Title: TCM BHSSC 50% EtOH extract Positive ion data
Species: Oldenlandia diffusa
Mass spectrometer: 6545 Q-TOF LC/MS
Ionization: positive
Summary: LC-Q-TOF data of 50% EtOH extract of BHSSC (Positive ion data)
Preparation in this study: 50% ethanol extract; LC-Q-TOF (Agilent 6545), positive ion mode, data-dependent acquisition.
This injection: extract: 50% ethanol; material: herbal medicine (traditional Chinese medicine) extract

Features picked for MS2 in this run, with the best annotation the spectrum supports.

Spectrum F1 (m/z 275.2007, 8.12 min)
105.070	100	C8H9+
109.064	25	C7H9O+
113.938	8
115.053	8	C9H7+
117.071	62
119.085	37	C9H11+
127.955	15
129.071	9
131.086	18	C10H11+
133.101	8
141.070	9	C11H9+
142.078	16	C11H10+•
144.094	12
145.102	7	C11H13+
161.059	16	C10H9O2+
173.129	6
220.123	6
257.077	8
Call: Composition C18H27O2+; not identified further.

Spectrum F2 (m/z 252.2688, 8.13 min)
107.085	5	C8H11+
109.101	43	C8H13+
110.096	8	C7H12N+
111.104	1
111.115	2
112.112	100	C7H14N+
121.099	3
123.116	14	C9H15+
126.127	7	C8H16N+
137.131	10	C10H17+
140.144	3
172.042	2
208.108	1
252.267	20	C17H34N+ precursor
Call: Composition C17H34N+; not identified further.

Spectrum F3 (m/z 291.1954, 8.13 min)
103.052	14
105.069	100	C8H9+
107.048	63	C7H7O+
107.085	19	C8H11+
109.065	19	C7H9O+
111.080	14	C7H11O+
116.062	19	C9H8+•
117.069	17	C9H9+
119.086	25	C9H11+
123.080	13	C8H11O+
127.053	12
128.060	16
129.069	32	C10H9+
131.085	25	C10H11+
135.081	22	C9H11O+
143.085	21	C11H11+
149.094	11
157.097	11
Call: Composition C18H27O3+; not identified further.
Candidates for C18H26O3 [M+H]+, with the chance of each: CCC=CC=C1C(=O)C=CC1CCCCCCCC(=O)O (0.13); none of these (0.87)

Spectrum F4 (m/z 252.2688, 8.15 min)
109.101	35	C8H13+
110.097	8	C7H12N+
111.104	3
112.112	100	C7H14N+
115.055	1
122.068	3
122.098	2
123.116	2
124.111	4
126.127	14	C8H16N+
131.082	3
137.132	3
140.053	1
149.135	4
178.072	1
193.195	1
208.086	1
252.268	9	C17H34N+ precursor
Call: Composition C17H34N+; not identified further.

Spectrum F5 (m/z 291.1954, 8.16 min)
105.069	100	C8H9+
107.049	44	C7H7O+
107.085	20	C8H11+
109.064	22	C7H9O+
111.078	14
115.054	14	C9H7+
116.062	13	C9H8+•
117.070	73	C9H9+
119.085	38	C9H11+
121.065	17	C8H9O+
123.080	26	C8H11O+
128.060	34
129.070	17	C10H9+
133.064	42	C9H9O+
135.080	19	C9H11O+
143.085	15	C11H11+
144.093	11	C11H12+•
147.079	23	C10H11O+
Call: Composition C18H27O3+; not identified further.
Candidates for C18H26O3 [M+H]+, with the chance of each: CCC=CC=C1C(=O)C=CC1CCCCCCCC(=O)O (0.13); none of these (0.87)

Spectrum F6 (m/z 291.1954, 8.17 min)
103.053	16	C8H7+
105.070	100	C8H9+
107.049	51	C7H7O+
107.085	30	C8H11+
109.065	21	C7H9O+
115.053	36	C9H7+
116.062	19	C9H8+•
117.069	98	C9H9+
119.048	14	C8H7O+
119.085	62	C9H11+
121.064	24	C8H9O+
128.061	25	C10H8+•
129.069	31	C10H9+
130.076	14
131.085	34	C10H11+
133.064	25	C9H9O+
135.079	13
143.086	13	C11H11+
Call: Composition C18H27O3+; not identified further.
Candidates for C18H26O3 [M+H]+, with the chance of each: CCC=CC=C1C(=O)C=CC1CCCCCCCC(=O)O (0.14); none of these (0.86)

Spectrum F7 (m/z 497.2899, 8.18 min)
115.038	53	C5H7O3+
119.048	19	C8H7O+
125.096	56	C8H13O+
139.074	100	C8H11O2+
173.094	28
199.110	20	C14H15O+
209.131	18	C16H17+
211.110	49	C15H15O+
223.112	19	C16H15O+
225.128	32
237.128	40	C17H17O+
239.142	45	C17H19O+
251.142	18	C18H19O+
263.141	24	C19H19O+
277.160	21
279.136	36	C19H19O2+
345.180	22
349.178	18	C23H25O3+
Call: Composition C30H41O6+; not identified further.

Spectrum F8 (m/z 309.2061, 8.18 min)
103.053	11	C8H7+
105.070	73	C8H9+
107.049	100	C7H7O+
107.085	31	C8H11+
109.064	26	C7H9O+
115.053	17	C9H7+
117.069	63	C9H9+
119.085	69	C9H11+
121.065	16	C8H9O+
121.100	8
123.079	13	C8H11O+
128.061	14	C10H8+•
129.069	27	C10H9+
131.085	26	C10H11+
132.055	8
135.080	10	C9H11O+
142.078	9
147.079	11	C10H11O+
Call: Composition C18H29O4+; not identified further.

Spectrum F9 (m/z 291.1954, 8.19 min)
103.053	21	C8H7+
105.070	100	C8H9+
107.049	46	C7H7O+
107.085	25	C8H11+
109.064	23	C7H9O+
115.053	28	C9H7+
117.069	57	C9H9+
119.048	11
119.085	44	C9H11+
121.064	21	C8H9O+
128.061	21	C10H8+•
129.069	35	C10H9+
130.076	10
131.085	24	C10H11+
133.065	13	C9H9O+
143.085	10	C11H11+
145.101	10	C11H13+
147.079	15	C10H11O+
Call: Composition C18H27O3+; not identified further.
Candidates for C18H26O3 [M+H]+, with the chance of each: CCC=CC=C1C(=O)C=CC1CCCCCCCC(=O)O (0.14); none of these (0.86)

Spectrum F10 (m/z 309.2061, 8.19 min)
103.053	9	C8H7+
105.070	100	C8H9+
107.049	93	C7H7O+
107.085	26	C8H11+
109.065	30	C7H9O+
115.054	16	C9H7+
117.069	54	C9H9+
119.085	65	C9H11+
121.064	27	C8H9O+
123.080	24	C8H11O+
128.060	11
129.069	24	C10H9+
130.077	10	C10H10+•
131.086	23	C10H11+
133.064	11	C9H9O+
135.079	16	C9H11O+
143.085	10	C11H11+
147.079	11	C10H11O+
Call: Composition C18H29O4+; not identified further.

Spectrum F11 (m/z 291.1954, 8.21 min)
103.053	23	C8H7+
105.070	100	C8H9+
107.049	38	C7H7O+
107.085	29	C8H11+
109.065	30	C7H9O+
115.053	22	C9H7+
116.061	11	C9H8+•
117.069	56	C9H9+
119.048	9	C8H7O+
119.085	66	C9H11+
121.064	21	C8H9O+
128.061	21	C10H8+•
129.069	30	C10H9+
131.085	29	C10H11+
133.064	28	C9H9O+
135.080	11	C9H11O+
143.085	10	C11H11+
147.079	13	C10H11O+
Call: Composition C18H27O3+; not identified further.
Candidates for C18H26O3 [M+H]+, with the chance of each: CCC=CC=C1C(=O)C=CC1CCCCCCCC(=O)O (0.14); none of these (0.86)

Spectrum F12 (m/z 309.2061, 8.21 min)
103.053	19	C8H7+
105.070	89	C8H9+
107.049	100	C7H7O+
107.085	27	C8H11+
109.064	41	C7H9O+
109.100	8	C8H13+
115.054	15	C9H7+
116.062	11	C9H8+•
117.069	52	C9H9+
119.085	71	C9H11+
121.064	24	C8H9O+
121.100	9
123.079	25	C8H11O+
128.062	13	C10H8+•
129.069	24	C10H9+
131.085	31	C10H11+
135.079	8
143.085	7	C11H11+
Call: Composition C18H29O4+; not identified further.

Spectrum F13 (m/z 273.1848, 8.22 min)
103.052	11
105.069	100	C8H9+
107.049	18	C7H7O+
115.053	66	C9H7+
116.061	40	C9H8+•
117.069	69	C9H9+
119.085	63	C9H11+
127.052	12
128.061	48	C10H8+•
129.069	62	C10H9+
130.077	21	C10H10+•
131.084	29
133.065	17	C9H9O+
141.069	20	C11H9+
147.079	17	C10H11O+
157.101	11	C12H13+
159.079	29
169.099	15
Call: Composition C18H25O2+; not identified further.

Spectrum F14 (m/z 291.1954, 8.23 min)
103.054	15	C8H7+
105.070	100	C8H9+
107.049	41	C7H7O+
107.085	31	C8H11+
109.064	31	C7H9O+
115.053	34	C9H7+
116.061	19	C9H8+•
117.069	70	C9H9+
119.085	32	C9H11+
121.064	15	C8H9O+
128.061	17	C10H8+•
129.069	34	C10H9+
131.085	20	C10H11+
133.064	14	C9H9O+
135.079	18	C9H11O+
143.085	14	C11H11+
147.079	9	C10H11O+
149.096	9	C10H13O+
Call: Composition C18H27O3+; not identified further.
Candidates for C18H26O3 [M+H]+, with the chance of each: CCC=CC=C1C(=O)C=CC1CCCCCCCC(=O)O (0.14); none of these (0.86)

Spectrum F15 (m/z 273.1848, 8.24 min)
103.053	22
105.069	100	C8H9+
109.101	22	C8H13+
115.052	53
116.060	30
117.070	63	C9H9+
119.084	50
128.062	43	C10H8+•
129.071	90
130.079	64
131.047	34
131.086	94	C10H11+
133.101	61
143.085	52	C11H11+
145.064	24	C10H9O+
164.869	25
165.068	20
167.083	57
Call: Composition C18H25O2+; not identified further.

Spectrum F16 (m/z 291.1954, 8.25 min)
103.053	15	C8H7+
105.070	100	C8H9+
107.048	31	C7H7O+
107.085	27	C8H11+
109.065	23	C7H9O+
116.061	10
117.069	33	C9H9+
119.085	34	C9H11+
121.064	17	C8H9O+
121.099	8
128.061	14	C10H8+•
129.069	32	C10H9+
130.078	7
131.085	20	C10H11+
132.056	8
133.065	10	C9H9O+
143.085	14	C11H11+
147.081	10
Call: Composition C18H27O3+; not identified further.
Candidates for C18H26O3 [M+H]+, with the chance of each: CCC=CC=C1C(=O)C=CC1CCCCCCCC(=O)O (0.14); none of these (0.86)

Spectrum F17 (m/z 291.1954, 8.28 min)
103.056	15
105.069	100	C8H9+
107.049	59	C7H7O+
107.085	35	C8H11+
111.081	17
115.053	38	C9H7+
117.070	43	C9H9+
119.050	19
119.084	42	C9H11+
121.064	20	C8H9O+
123.078	17
129.069	45	C10H9+
130.075	17
133.062	45
135.082	15
141.069	20	C11H9+
142.074	18
147.079	22
Call: Composition C18H27O3+; not identified further.

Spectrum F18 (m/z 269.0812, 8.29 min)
105.032	2
105.070	1
113.038	2
127.053	3
151.054	9	C12H7+
152.062	69	C12H8+•
153.033	1
153.070	29	C12H9+
164.061	2
165.069	10	C13H9+
181.064	63	C13H9O+ (loss of C3H4O3)
193.064	100	C14H9O+ (loss of C2H4O3)
209.060	12	C14H9O2+ (loss of C2H4O2)
237.054	36	C15H9O3+ (loss of CH4O)
Call: Composition C16H13O4+; not identified further.

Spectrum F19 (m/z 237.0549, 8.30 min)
105.033	2
113.038	5	C9H5+
115.054	3
125.038	3
127.053	11
139.053	4	C11H7+ (loss of C4H2O3)
150.045	1
151.054	17	C12H7+ (loss of C3H2O3)
152.062	100	C12H8+•
153.033	3
153.069	9	C12H9+ (loss of C3O3)
163.054	2
164.061	10	C13H8+•
165.069	13	C13H9+ (loss of C2O3)
181.064	8	C13H9O+ (loss of C2O2)
193.064	16	C14H9O+ (loss of CO2)
Call: Composition C15H9O3+; not identified further.

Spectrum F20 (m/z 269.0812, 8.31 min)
105.033	2
105.069	1
113.037	1
127.053	3
151.054	9	C12H7+
152.062	67	C12H8+•
153.033	1
153.069	30	C12H9+
164.061	3
165.069	11	C13H9+
181.065	63	C13H9O+ (loss of C3H4O3)
193.064	100	C14H9O+ (loss of C2H4O3)
209.059	15	C14H9O2+ (loss of C2H4O2)
237.054	38	C15H9O3+ (loss of CH4O)
Call: Composition C16H13O4+; not identified further.

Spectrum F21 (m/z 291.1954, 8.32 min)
103.053	11	C8H7+
105.070	100	C8H9+
107.049	19	C7H7O+
107.085	17	C8H11+
109.065	24	C7H9O+
115.053	24	C9H7+
116.061	14	C9H8+•
117.070	40	C9H9+
119.086	11	C9H11+
128.062	11	C10H8+•
129.069	25	C10H9+
130.077	17	C10H10+•
131.085	29	C10H11+
133.065	8	C9H9O+
133.101	9
143.085	8	C11H11+
145.100	9	C11H13+
157.101	7	C12H13+
Call: Composition C18H27O3+; not identified further.
Candidates for C18H26O3 [M+H]+, with the chance of each: CCC=CC=C1C(=O)C=CC1CCCCCCCC(=O)O (0.14); none of these (0.86)

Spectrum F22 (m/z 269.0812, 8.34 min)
105.033	1
105.070	2
106.074	1
113.037	1
115.053	1
127.053	3
151.054	9	C12H7+
152.062	73	C12H8+•
153.069	37	C12H9+
164.062	2
165.069	11	C13H9+
181.064	71	C13H9O+ (loss of C3H4O3)
193.064	100	C14H9O+ (loss of C2H4O3)
209.059	14	C14H9O2+ (loss of C2H4O2)
237.054	42	C15H9O3+ (loss of CH4O)
Call: Composition C16H13O4+; not identified further.

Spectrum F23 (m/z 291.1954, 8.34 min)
105.070	100	C8H9+
107.048	24	C7H7O+
107.086	20	C8H11+
109.065	25	C7H9O+
115.054	27	C9H7+
117.070	54	C9H9+
119.085	16	C9H11+
121.065	19	C8H9O+
127.053	9	C10H7+
128.061	28	C10H8+•
129.069	22	C10H9+
130.077	17	C10H10+•
131.085	18	C10H11+
133.101	9
135.079	9
141.069	12	C11H9+
142.078	12	C11H10+•
143.085	12	C11H11+
Call: Composition C18H27O3+; not identified further.
Candidates for C18H26O3 [M+H]+, with the chance of each: CCC=CC=C1C(=O)C=CC1CCCCCCCC(=O)O (0.14); none of these (0.86)

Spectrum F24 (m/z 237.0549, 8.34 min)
105.034	1
113.038	5	C9H5+
115.054	3
125.039	2
127.053	12
139.053	4
151.054	13	C12H7+ (loss of C3H2O3)
152.062	100	C12H8+•
153.033	3
153.070	12	C12H9+ (loss of C3O3)
163.053	2
164.061	10	C13H8+•
165.069	13	C13H9+ (loss of C2O3)
181.064	8	C13H9O+ (loss of C2O2)
193.064	22	C14H9O+ (loss of CO2)
Call: Composition C15H9O3+; not identified further.

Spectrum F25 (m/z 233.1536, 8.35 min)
103.053	15	C8H7+
105.070	100	C8H9+
107.085	36	C8H11+
115.053	13
116.062	18	C9H8+•
117.069	90	C9H9+
119.084	30	C9H11+
121.065	14	C8H9O+
129.069	32	C10H9+
130.079	9
131.085	49	C10H11+
133.100	13
135.078	15
141.069	35
143.085	28	C11H11+ (loss of C4H10O2)
145.101	46	C11H13+ (loss of C4H8O2)
160.087	42	C11H12O+•
175.108	12
Call: Composition C15H21O2+; not identified further.

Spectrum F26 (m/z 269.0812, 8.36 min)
105.033	1
105.070	1
106.072	2
113.039	1
127.053	3
134.104	2
151.054	9	C12H7+
152.061	75	C12H8+•
153.033	1
153.069	39	C12H9+
163.053	1
164.061	4
165.069	13	C13H9+
181.064	82	C13H9O+ (loss of C3H4O3)
193.064	100	C14H9O+ (loss of C2H4O3)
209.059	18	C14H9O2+ (loss of C2H4O2)
237.054	39	C15H9O3+ (loss of CH4O)
Call: Composition C16H13O4+; not identified further.

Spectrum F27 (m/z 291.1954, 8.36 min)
103.053	16	C8H7+
105.032	19	C7H5O+
105.070	100	C8H9+
107.049	55	C7H7O+
107.085	17	C8H11+
109.065	16	C7H9O+
109.101	12
115.053	14	C9H7+
116.062	16	C9H8+•
117.069	64	C9H9+
119.085	63	C9H11+
121.065	16	C8H9O+
128.060	22
129.068	33
131.086	18
133.064	17	C9H9O+
147.079	11
155.084	10	C12H11+
Call: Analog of 19 norandrosterone (CC12CCC3C4CCC(O)CC4CCC3C1CCC2=O); mass difference +13.9793, +O -H2. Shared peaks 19, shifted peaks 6. So [M+H]+ of C18H26O3. Treat the relationship as a lead only.

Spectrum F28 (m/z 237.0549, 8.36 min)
105.034	2
113.038	7	C9H5+
115.053	3
125.038	3
127.053	14
139.053	3
151.054	17	C12H7+ (loss of C3H2O3)
152.062	100	C12H8+•
153.032	3
153.069	6	C12H9+ (loss of C3O3)
163.053	3
164.061	12	C13H8+•
165.069	17	C13H9+ (loss of C2O3)
180.057	1
181.064	9	C13H9O+ (loss of C2O2)
193.064	20	C14H9O+ (loss of CO2)
Call: Composition C15H9O3+; not identified further.

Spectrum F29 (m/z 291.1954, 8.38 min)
103.053	17	C8H7+
104.062	10	C8H8+•
105.033	19	C7H5O+
105.070	78	C8H9+
107.049	42	C7H7O+
115.053	23	C9H7+
117.070	74	C9H9+
119.049	10	C8H7O+
119.085	100	C9H11+
121.063	11
128.061	15	C10H8+•
129.069	25	C10H9+
130.077	12	C10H10+•
131.085	17	C10H11+
132.057	12	C9H8O+•
133.064	16	C9H9O+
143.085	12	C11H11+
147.080	11	C10H11O+
Call: Level 3: related to the [M+H]+ ion of 19 norandrosterone, CC12CCC3C4CCC(O)CC4CCC3C1CCC2=O, with +O -H2 (+13.9793 Da). (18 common, 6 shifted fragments) So [M+H]+ of C18H26O3. The link is tentative.
